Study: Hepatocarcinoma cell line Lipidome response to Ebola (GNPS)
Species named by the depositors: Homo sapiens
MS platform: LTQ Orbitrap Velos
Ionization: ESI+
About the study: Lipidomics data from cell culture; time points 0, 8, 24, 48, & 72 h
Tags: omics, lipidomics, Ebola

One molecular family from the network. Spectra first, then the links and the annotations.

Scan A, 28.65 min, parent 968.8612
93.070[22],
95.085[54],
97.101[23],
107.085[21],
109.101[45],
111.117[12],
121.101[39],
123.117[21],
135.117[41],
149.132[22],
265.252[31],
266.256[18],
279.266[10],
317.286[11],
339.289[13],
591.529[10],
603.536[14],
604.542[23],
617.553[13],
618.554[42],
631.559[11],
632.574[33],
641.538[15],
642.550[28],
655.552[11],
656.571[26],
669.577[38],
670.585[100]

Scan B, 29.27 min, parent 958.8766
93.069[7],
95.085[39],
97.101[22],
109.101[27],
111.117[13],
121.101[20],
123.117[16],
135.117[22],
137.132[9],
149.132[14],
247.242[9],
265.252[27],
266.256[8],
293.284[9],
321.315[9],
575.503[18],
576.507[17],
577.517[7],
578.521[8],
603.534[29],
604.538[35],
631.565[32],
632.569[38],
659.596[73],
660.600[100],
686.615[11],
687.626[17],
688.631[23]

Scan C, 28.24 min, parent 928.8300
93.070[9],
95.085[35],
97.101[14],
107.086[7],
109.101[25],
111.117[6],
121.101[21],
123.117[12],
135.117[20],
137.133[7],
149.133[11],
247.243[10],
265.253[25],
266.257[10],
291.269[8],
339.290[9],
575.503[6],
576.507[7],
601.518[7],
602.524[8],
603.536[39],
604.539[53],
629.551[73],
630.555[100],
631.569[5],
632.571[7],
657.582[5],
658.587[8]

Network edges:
B vs C: delta m/z 30.047, +C2H6
A vs C: delta m/z 40.031, +C3H4

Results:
C: [M+NH4]+ of TG 56:4, C59H106O6 (rule-based lipid annotation).
B: Level 3: TG 58:3 | C61H112O6 | [M+NH4]+.
A: [M+NH4]+ of TG 59:5, C62H110O6 (rule-based lipid annotation).
